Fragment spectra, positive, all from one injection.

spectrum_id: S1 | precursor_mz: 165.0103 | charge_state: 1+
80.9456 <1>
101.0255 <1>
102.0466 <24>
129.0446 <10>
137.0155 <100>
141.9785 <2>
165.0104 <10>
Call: Composition C9H6ClO+; not identified further. Estimated probability 1.00. Observed at 6.7 min.
Peak assignments: 102.0466: C8H6+•; 137.0155: C8H6Cl+ (CO lost); 165.0104: C9H6ClO+ precursor

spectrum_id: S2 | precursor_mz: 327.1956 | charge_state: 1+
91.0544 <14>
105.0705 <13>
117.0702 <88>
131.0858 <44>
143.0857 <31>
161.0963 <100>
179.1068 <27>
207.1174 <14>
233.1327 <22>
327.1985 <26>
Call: Composition C21H27O3+; not identified further. Estimated probability 1.00. Observed at 16.9 min.
Peak assignments: 91.0544: C7H7+; 105.0705: C8H9+; 117.0702: C9H9+; 131.0858: C10H11+ (C11H16O3 lost); 143.0857: C11H11+ (C10H16O3 lost); 161.0963: C11H13O+ (C10H14O2 lost); 179.1068: C11H15O2+ (C10H12O lost); 207.1174: C16H15+ (C5H12O3 lost); 233.1327: C18H17+ (C3H10O3 lost); 327.1985: C21H27O3+ precursor

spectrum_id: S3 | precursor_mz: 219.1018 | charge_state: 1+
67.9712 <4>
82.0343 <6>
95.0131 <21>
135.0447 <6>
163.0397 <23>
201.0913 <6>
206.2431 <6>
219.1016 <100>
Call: Composition C13H15O3+; not identified further. Estimated probability 0.95. Observed at 17.0 min.
Peak assignments: 95.0131: C5H3O2+ (C8H12O lost); 135.0447: C8H7O2+ (C5H8O lost); 163.0397: C9H7O3+ (C4H8 lost); 201.0913: C13H13O2+ (H2O lost); 219.1016: C13H15O3+ precursor

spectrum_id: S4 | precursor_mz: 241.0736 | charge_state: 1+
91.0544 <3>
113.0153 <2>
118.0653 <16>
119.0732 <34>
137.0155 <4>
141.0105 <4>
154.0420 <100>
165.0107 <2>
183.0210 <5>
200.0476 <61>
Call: Composition C11H14ClN2O2+; not identified further. Estimated probability 0.99. Observed at 6.7 min.
Peak assignments: 118.0653: C8H8N+ (C3H6ClNO2 lost); 119.0732: C8H9N+•; 154.0420: C8H9ClN+ (C3H5NO2 lost); 183.0210: C9H8ClO2+ (C2H6N2 lost); 200.0476: C9H11ClNO2+ (C2H3N lost)

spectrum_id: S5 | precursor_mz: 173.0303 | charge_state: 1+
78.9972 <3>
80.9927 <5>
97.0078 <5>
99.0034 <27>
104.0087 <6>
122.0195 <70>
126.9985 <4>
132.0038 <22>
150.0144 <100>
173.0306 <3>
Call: Unassigned. Observed at 10.7 min.

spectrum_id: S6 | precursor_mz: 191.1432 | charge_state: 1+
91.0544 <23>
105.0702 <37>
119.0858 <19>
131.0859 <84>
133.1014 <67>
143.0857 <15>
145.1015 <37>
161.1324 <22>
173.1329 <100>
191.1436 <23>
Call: Composition C13H19O+; not identified further. Estimated probability 1.00. Observed at 16.6 min.
Peak assignments: 91.0544: C7H7+ (C6H12O lost); 105.0702: C8H9+ (C5H10O lost); 119.0858: C9H11+ (C4H8O lost); 131.0859: C10H11+ (C3H8O lost); 133.1014: C10H13+ (C3H6O lost); 143.0857: C11H11+ (C2H8O lost); 145.1015: C11H13+ (C2H6O lost); 161.1324: C12H17+ (CH2O lost); 173.1329: C13H17+ (H2O lost); 191.1436: C13H19O+ precursor

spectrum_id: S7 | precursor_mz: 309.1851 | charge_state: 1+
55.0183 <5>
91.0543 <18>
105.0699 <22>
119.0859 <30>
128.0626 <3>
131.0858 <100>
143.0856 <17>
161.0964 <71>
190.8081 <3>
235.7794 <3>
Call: C21H25O2+; most likely C21H24O2 as [M+H]+. No structure assigned. Estimated probability 0.70. Observed at 16.8 min.
Peak assignments: 55.0183: C3H3O+; 91.0543: C7H7+; 105.0699: C8H9+; 119.0859: C9H11+ (C12H14O2 lost); 131.0858: C10H11+ (C11H14O2 lost); 143.0856: C11H11+ (C10H14O2 lost); 161.0964: C11H13O+ (C10H12O lost)

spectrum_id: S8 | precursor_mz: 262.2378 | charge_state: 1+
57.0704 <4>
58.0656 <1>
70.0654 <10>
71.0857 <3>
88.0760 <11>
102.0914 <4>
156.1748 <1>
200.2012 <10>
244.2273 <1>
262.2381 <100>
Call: Composition C14H32NO3+; not identified further. Class: Organonitrogen compounds. Estimated probability 1.00. Observed at 14.9 min.
Peak assignments: 57.0704: C4H9+; 58.0656: C3H8N+; 70.0654: C4H8N+ (C10H24O3 lost); 71.0857: C5H11+ (C9H21NO3 lost); 88.0760: C4H10NO+ (C10H22O2 lost); 102.0914: C5H12NO+ (C9H20O2 lost); 156.1748: C10H22N+ (C4H10O3 lost); 200.2012: C12H26NO+ (C2H6O2 lost); 244.2273: C14H30NO2+ (H2O lost); 262.2381: C14H32NO3+ precursor

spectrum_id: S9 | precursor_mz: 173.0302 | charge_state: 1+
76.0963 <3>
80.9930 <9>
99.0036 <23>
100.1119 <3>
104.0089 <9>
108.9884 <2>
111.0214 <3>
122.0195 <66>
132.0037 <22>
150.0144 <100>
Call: Unassigned. Observed at 9.6 min.

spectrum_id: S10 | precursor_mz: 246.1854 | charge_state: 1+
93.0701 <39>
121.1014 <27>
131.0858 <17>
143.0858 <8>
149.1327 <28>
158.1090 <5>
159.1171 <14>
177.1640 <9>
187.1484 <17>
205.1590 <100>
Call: Composition C16H24NO+; not identified further. Estimated probability 0.93. Observed at 17.2 min.
Peak assignments: 93.0701: C7H9+ (C9H15NO lost); 121.1014: C9H13+ (C7H11NO lost); 131.0858: C10H11+ (C6H13NO lost); 143.0858: C11H11+ (C5H13NO lost); 149.1327: C11H17+ (C5H7NO lost); 159.1171: C12H15+ (C4H9NO lost); 177.1640: C13H21+ (C3H3NO lost); 187.1484: C14H19+ (C2H5NO lost); 205.1590: C14H21O+ (C2H3N lost)

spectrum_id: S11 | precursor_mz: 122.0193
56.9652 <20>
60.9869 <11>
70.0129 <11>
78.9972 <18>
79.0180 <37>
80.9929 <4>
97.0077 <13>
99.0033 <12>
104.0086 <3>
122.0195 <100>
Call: No confident match or formula. Observed at 7.2 min.

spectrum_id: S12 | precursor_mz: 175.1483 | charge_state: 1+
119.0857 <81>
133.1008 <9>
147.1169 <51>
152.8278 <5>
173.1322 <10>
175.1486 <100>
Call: Composition C13H19+; not identified further. Estimated probability 0.99. Observed at 17.2 min.
Peak assignments: 119.0857: C9H11+ (C4H8 lost); 133.1008: C10H13+ (C3H6 lost); 147.1169: C11H15+ (C2H4 lost); 175.1486: C13H19+ precursor

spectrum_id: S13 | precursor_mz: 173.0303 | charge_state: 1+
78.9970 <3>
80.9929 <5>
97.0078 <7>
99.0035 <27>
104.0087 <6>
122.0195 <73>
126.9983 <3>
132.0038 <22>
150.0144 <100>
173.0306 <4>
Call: Not annotated. Observed at 9.7 min.

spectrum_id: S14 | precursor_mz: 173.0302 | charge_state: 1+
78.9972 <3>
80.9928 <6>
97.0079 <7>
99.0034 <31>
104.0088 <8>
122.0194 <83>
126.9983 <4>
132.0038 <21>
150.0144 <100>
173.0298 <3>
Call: Unknown. Observed at 14.7 min.

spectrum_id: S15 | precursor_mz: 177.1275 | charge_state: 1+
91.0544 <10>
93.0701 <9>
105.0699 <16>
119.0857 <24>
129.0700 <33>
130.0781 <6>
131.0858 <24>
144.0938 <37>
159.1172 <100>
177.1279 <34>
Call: C12H17O+; most likely C12H16O as [M+H]+. No structure assigned. Estimated probability 0.72. Observed at 17.1 min.
Peak assignments: 91.0544: C7H7+ (C5H10O lost); 93.0701: C7H9+ (C5H8O lost); 105.0699: C8H9+ (C4H8O lost); 119.0857: C9H11+ (C3H6O lost); 129.0700: C10H9+ (C2H8O lost); 131.0858: C10H11+ (C2H6O lost); 144.0938: C11H12+•; 159.1172: C12H15+ (H2O lost); 177.1279: C12H17O+ precursor

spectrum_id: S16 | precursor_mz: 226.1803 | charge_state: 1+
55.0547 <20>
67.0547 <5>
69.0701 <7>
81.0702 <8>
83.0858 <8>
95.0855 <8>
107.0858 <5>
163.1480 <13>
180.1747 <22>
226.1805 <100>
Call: Composition C13H24NO2+; not identified further. Estimated probability 1.00. Observed at 16.3 min.
Peak assignments: 55.0547: C4H7+ (C9H17NO2 lost); 67.0547: C5H7+ (C8H17NO2 lost); 69.0701: C5H9+ (C8H15NO2 lost); 81.0702: C6H9+ (C7H15NO2 lost); 83.0858: C6H11+ (C7H13NO2 lost); 95.0855: C7H11+ (C6H13NO2 lost); 107.0858: C8H11+ (C5H13NO2 lost); 163.1480: C12H19+ (CH5NO2 lost); 180.1747: C12H22N+ (CH2O2 lost); 226.1805: C13H24NO2+ precursor

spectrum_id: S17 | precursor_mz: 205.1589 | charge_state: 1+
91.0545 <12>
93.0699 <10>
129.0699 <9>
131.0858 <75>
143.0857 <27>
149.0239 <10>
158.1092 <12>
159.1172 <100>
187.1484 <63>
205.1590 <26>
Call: Composition C14H21O+; not identified further. Estimated probability 1.00. Observed at 16.5 min.
Peak assignments: 91.0545: C7H7+ (C7H14O lost); 93.0699: C7H9+ (C7H12O lost); 131.0858: C10H11+ (C4H10O lost); 143.0857: C11H11+ (C3H10O lost); 158.1092: C12H14+•; 159.1172: C12H15+ (C2H6O lost); 187.1484: C14H19+ (H2O lost); 205.1590: C14H21O+ precursor

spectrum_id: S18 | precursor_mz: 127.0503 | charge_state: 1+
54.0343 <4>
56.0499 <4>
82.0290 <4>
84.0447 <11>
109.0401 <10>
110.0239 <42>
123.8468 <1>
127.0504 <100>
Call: [M+H]+, C5H6N2O2, Cc1cnc(O)nc1O, Thymine [level 2]. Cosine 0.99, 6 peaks. Observed at 4.9 min.
Peak assignments: 54.0343: C3H4N+ (C2H3NO2 lost); 56.0499: C3H6N+ (C2HNO2 lost); 82.0290: C4H4NO+ (CH3NO lost); 84.0447: C4H6NO+ (HNCO lost); 109.0401: C5H5N2O+ (H2O lost); 110.0239: C5H4NO2+ (NH3 lost); 127.0504: C5H7N2O2+ precursor

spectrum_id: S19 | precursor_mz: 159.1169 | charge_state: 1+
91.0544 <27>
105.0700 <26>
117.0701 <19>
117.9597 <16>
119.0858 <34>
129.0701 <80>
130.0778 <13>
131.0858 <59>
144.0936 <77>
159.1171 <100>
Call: Composition C12H15+; not identified further. Estimated probability 1.00. Observed at 17.1 min.
Peak assignments: 91.0544: C7H7+ (C5H8 lost); 105.0700: C8H9+ (C4H6 lost); 117.0701: C9H9+ (C3H6 lost); 119.0858: C9H11+ (C3H4 lost); 129.0701: C10H9+ (C2H6 lost); 130.0778: C10H10+•; 131.0858: C10H11+ (C2H4 lost); 144.0936: C11H12+•; 159.1171: C12H15+ precursor

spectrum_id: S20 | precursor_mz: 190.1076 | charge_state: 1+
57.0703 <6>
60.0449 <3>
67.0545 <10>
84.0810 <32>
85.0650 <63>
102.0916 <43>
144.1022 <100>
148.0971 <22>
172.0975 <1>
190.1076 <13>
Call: Composition C8H16NO4+; not identified further. Estimated probability 1.00. Observed at 4.7 min.
Peak assignments: 57.0703: C4H9+ (C4H7NO4 lost); 67.0545: C5H7+ (C3H9NO4 lost); 84.0810: C5H10N+ (C3H6O4 lost); 85.0650: C5H9O+ (C3H7NO3 lost); 102.0916: C5H12NO+ (C3H4O3 lost); 144.1022: C7H14NO2+ (CH2O2 lost); 148.0971: C6H14NO3+ (C2H2O lost); 190.1076: C8H16NO4+ precursor

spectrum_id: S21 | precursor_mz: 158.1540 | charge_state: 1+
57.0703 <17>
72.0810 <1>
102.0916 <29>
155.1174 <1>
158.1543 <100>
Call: C9H20NO+; most likely C9H19NO as [M+H]+. No structure assigned. Estimated probability 0.92. Observed at 17.1 min.
Ranked candidates for C9H19NO [M+H]+: 0.40 N,N-dibutylformamide, CCCCN(C=O)CCCC; 0.06 N-tert-butyl-2,2-dimethylpropanamide, CC(C)(C)NC(=O)C(C)(C)C; 0.54 something else
Peak assignments: 57.0703: C4H9+ (C5H11NO lost); 102.0916: C5H12NO+ (C4H8 lost); 158.1543: C9H20NO+ precursor

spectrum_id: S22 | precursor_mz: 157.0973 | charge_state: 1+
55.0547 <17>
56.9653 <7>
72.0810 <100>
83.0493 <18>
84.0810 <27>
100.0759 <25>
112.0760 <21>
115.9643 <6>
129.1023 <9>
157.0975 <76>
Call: C7H13N2O2+; most likely C7H12N2O2 as [M+H]+. No structure assigned. Estimated probability 0.93. Observed at 4.8 min.
Peak assignments: 55.0547: C4H7+ (C3H6N2O2 lost); 72.0810: C4H10N+ (C3H3NO2 lost); 83.0493: C5H7O+ (C2H6N2O lost); 84.0810: C5H10N+ (C2H3NO2 lost); 100.0759: C5H10NO+ (C2H3NO lost); 112.0760: C6H10NO+ (CH3NO lost); 129.1023: C6H13N2O+ (CO lost); 157.0975: C7H13N2O2+ precursor

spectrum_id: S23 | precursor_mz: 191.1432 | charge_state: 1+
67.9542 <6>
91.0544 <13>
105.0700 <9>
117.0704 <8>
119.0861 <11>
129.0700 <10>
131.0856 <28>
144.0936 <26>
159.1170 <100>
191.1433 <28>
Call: Composition C13H19O+; not identified further. Class: Benzene and substituted derivatives. Estimated probability 1.00. Observed at 17.0 min.
Peak assignments: 91.0544: C7H7+ (C6H12O lost); 105.0700: C8H9+ (C5H10O lost); 117.0704: C9H9+ (C4H10O lost); 119.0861: C9H11+ (C4H8O lost); 129.0700: C10H9+ (C3H10O lost); 131.0856: C10H11+ (C3H8O lost); 144.0936: C11H12+•; 159.1170: C12H15+ (CH4O lost); 191.1433: C13H19O+ precursor

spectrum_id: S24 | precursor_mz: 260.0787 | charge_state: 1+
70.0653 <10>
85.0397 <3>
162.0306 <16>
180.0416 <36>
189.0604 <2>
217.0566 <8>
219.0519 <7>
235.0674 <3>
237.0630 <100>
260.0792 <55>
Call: Unknown. Observed at 4.3 min.

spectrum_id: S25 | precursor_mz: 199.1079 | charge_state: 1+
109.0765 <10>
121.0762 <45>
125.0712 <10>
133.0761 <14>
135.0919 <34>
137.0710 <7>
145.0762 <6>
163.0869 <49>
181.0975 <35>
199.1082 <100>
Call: C9H15N2O3+; most likely C9H14N2O3 as [M+H]+. No structure assigned. Class: Diazines. Estimated probability 0.99. Observed at 4.8 min.
Ranked candidates for C9H14N2O3 [M+H]+: 0.26 2-Methyl-3-(2',3',4'-trihydroxybutyl)pyrazine, Cc1nccnc1CC(O)C(O)CO; 0.22 4-(6-methylpyrazin-2-yl)butane-1,2,3-triol, Cc1cncc(CC(O)C(O)CO)n1; 0.52 something else
Peak assignments: 109.0765: C6H9N2+ (C3H6O3 lost); 121.0762: C7H9N2+ (C2H6O3 lost); 125.0712: C6H9N2O+ (C3H6O2 lost); 133.0761: C8H9N2+ (CH6O3 lost); 135.0919: C8H11N2+ (CH2O2 + H2O lost); 137.0710: C7H9N2O+ (C2H6O2 lost); 145.0762: C9H9N2+ (3 H2O lost); 163.0869: C9H11N2O+ (2 H2O lost); 181.0975: C9H13N2O2+ (H2O lost); 199.1082: C9H15N2O3+ precursor

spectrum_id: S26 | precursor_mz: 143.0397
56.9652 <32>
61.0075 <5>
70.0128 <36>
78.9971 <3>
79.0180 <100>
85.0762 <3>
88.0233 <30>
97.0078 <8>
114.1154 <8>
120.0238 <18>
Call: Not annotated. Observed at 14.4 min.

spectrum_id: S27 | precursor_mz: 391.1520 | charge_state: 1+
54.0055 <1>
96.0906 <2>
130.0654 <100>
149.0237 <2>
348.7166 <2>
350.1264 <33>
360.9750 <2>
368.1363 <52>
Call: Unknown. Observed at 13.6 min.

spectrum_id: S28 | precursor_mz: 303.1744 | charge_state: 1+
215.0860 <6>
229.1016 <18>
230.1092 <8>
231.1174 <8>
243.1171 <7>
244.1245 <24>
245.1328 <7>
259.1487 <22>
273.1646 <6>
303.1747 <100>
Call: Composition C22H23O+; not identified further. Estimated probability 0.98. Observed at 17.2 min.
Peak assignments: 215.0860: C17H11+ (C5H12O lost); 229.1016: C18H13+ (C4H10O lost); 230.1092: C18H14+•; 231.1174: C18H15+ (C4H8O lost); 243.1171: C19H15+ (C3H8O lost); 244.1245: C19H16+•; 245.1328: C19H17+ (C3H6O lost); 259.1487: C20H19+ (C2H4O lost); 273.1646: C21H21+ (CH2O lost); 303.1747: C22H23O+ precursor

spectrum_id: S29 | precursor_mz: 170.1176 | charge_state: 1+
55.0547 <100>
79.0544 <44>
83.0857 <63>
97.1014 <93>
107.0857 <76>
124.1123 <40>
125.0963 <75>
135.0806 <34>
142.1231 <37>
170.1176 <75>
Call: Level 3: related to the [M+H-H2O]+ ion of Azelaic acid, O=C(O)CCCCCCCC(=O)O, with +HN -O (-0.9840 Da). (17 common, 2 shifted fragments) Ion formula C9H16NO2+. Treat the relationship as a lead only. Observed at 9.6 min.
Peak assignments: 55.0547: C4H7+ (C5H9NO2 lost); 79.0544: C6H7+ (C3H9NO2 lost); 83.0857: C6H11+ (C3H5NO2 lost); 97.1014: C7H13+ (C2H3NO2 lost); 107.0857: C8H11+ (CH5NO2 lost); 124.1123: C8H14N+ (CH2O2 lost); 125.0963: C8H13O+ (CH3NO lost); 135.0806: C9H11O+ (H2O + NH3 lost); 170.1176: C9H16NO2+ precursor

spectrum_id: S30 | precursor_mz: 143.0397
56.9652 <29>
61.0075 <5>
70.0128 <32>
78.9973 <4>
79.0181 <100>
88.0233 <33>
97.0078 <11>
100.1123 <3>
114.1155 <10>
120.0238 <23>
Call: Unknown. Observed at 13.5 min.

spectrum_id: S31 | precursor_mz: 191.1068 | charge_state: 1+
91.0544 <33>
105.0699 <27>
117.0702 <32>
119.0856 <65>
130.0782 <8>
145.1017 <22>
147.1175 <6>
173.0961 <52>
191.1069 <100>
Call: C12H15O2+; most likely C12H14O2 as [M+H]+. No structure assigned. Estimated probability 0.85. Observed at 17.2 min.
Peak assignments: 91.0544: C7H7+ (C5H8O2 lost); 105.0699: C8H9+ (C4H6O2 lost); 117.0702: C9H9+ (C3H6O2 lost); 119.0856: C9H11+ (C3H4O2 lost); 130.0782: C10H10+•; 145.1017: C11H13+ (CH2O2 lost); 147.1175: C11H15+ (CO2 lost); 173.0961: C12H13O+ (H2O lost); 191.1069: C12H15O2+ precursor

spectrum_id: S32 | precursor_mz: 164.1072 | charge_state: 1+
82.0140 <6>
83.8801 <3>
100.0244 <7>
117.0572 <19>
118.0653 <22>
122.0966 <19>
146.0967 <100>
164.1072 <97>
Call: C10H14NO+; most likely C10H13NO as [M+H]+. No structure assigned. Estimated probability 0.98. Observed at 17.0 min.
Peak assignments: 117.0572: C8H7N+•; 118.0653: C8H8N+ (C2H6O lost); 122.0966: C8H12N+ (C2H2O lost); 146.0967: C10H12N+ (H2O lost); 164.1072: C10H14NO+ precursor

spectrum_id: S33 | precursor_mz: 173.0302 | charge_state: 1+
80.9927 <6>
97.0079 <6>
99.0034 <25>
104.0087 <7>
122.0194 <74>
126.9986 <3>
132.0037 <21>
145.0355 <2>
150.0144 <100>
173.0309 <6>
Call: Unknown. Observed at 14.5 min.

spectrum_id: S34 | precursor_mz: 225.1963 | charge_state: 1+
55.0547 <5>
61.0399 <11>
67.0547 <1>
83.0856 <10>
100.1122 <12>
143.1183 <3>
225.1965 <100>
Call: [M+H]+ of Dicyclohexylurea (C13H24N2O); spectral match. O=C(NC1CCCCC1)NC1CCCCC1. Belongs to Organic carbonic acids and derivatives. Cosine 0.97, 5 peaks. Observed at 17.0 min.
Peak assignments: 55.0547: C4H7+ (C9H18N2O lost); 83.0856: C6H11+ from *C1CCCCC1; 100.1122: C6H14N+ from *NC1CCCCC1; 143.1183: C7H15N2O+ from *NC(=O)NC1CCCCC1; 225.1965: C13H25N2O+ precursor

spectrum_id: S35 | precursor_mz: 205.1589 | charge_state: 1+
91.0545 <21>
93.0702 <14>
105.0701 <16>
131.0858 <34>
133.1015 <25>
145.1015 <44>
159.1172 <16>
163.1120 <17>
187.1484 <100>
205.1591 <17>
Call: Composition C14H21O+; not identified further. Estimated probability 1.00. Observed at 17.0 min.
Ranked candidates for C14H22O2 [M+H-H2O]+: 0.06 1-[3-(2-hydroxy-2-methylpropyl)phenyl]-2-methylpropan-2-ol, CC(C)(O)Cc1cccc(CC(C)(C)O)c1; 0.04 1-[4-(2-hydroxy-2-methylpropyl)phenyl]-2-methylpropan-2-ol, CC(C)(O)Cc1ccc(CC(C)(C)O)cc1; 0.03 1-[4-(1-hydroxy-2-methylpropyl)phenyl]-2-methylpropan-1-ol, CC(C)C(O)c1ccc(C(O)C(C)C)cc1; 0.87 something else
Peak assignments: 91.0545: C7H7+ (C7H14O lost); 93.0702: C7H9+ (C7H12O lost); 105.0701: C8H9+ (C6H12O lost); 131.0858: C10H11+ (C4H10O lost); 133.1015: C10H13+ (C4H8O lost); 145.1015: C11H13+ (C3H8O lost); 159.1172: C12H15+ (C2H6O lost); 163.1120: C11H15O+ (C3H6 lost); 187.1484: C14H19+ (H2O lost); 205.1591: C14H21O+ precursor

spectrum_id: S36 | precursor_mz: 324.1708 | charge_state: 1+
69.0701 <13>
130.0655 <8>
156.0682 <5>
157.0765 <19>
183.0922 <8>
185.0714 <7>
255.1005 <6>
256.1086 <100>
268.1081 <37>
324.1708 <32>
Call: Level 2: neoechinulin A | C19H21N3O2 | [M+H]+ | CC(C)(C=C)c1[nH]c2ccccc2c1C=C1NC(=O)C(C)NC1=O Ambiguous: C=CC(C)(C)c1[nH]c2ccccc2c1Cc1[nH]c(=O)c(C)nc1O fits too. Observed at 16.3 min.
Peak assignments: 69.0701: C5H9+; 130.0655: C9H8N+ (C10H14N2O2 lost); 157.0765: C10H9N2+ (C9H13NO2 lost); 183.0922: C12H11N2+ (C7H11NO2 lost); 185.0714: C11H9N2O+ (C8H13NO lost); 256.1086: C14H14N3O2+ (C5H8 lost); 268.1081: C15H14N3O2+ (C4H8 lost); 324.1708: C19H22N3O2+ precursor

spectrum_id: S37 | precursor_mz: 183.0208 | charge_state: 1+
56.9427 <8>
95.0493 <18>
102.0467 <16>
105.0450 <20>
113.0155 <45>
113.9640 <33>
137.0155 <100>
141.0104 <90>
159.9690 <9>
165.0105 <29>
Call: Composition C9H8ClO2+; not identified further. Estimated probability 0.99. Observed at 6.7 min.
Peak assignments: 95.0493: C6H7O+ (C3HClO lost); 102.0467: C8H6+•; 113.0155: C6H6Cl+ (C3H2O2 lost); 137.0155: C8H6Cl+ (CH2O2 lost); 141.0104: C7H6ClO+ (C2H2O lost); 165.0105: C9H6ClO+ (H2O lost)

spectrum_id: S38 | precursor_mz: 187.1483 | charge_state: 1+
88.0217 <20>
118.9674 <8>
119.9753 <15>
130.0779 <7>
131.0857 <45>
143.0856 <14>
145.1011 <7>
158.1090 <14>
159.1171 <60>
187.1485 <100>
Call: Composition C14H19+; not identified further. Estimated probability 0.99. Observed at 17.2 min.
Peak assignments: 130.0779: C10H10+•; 131.0857: C10H11+ (C4H8 lost); 143.0856: C11H11+ (C3H8 lost); 145.1011: C11H13+ (C3H6 lost); 158.1090: C12H14+•; 159.1171: C12H15+ (C2H4 lost); 187.1485: C14H19+ precursor

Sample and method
Source: Camellia sinensis
Mass spectrometer: Thermo Q-Exactive Focus
Material: dark tea leaves
Title: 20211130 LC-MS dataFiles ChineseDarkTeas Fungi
Tags: Chinese dark teas, fungi
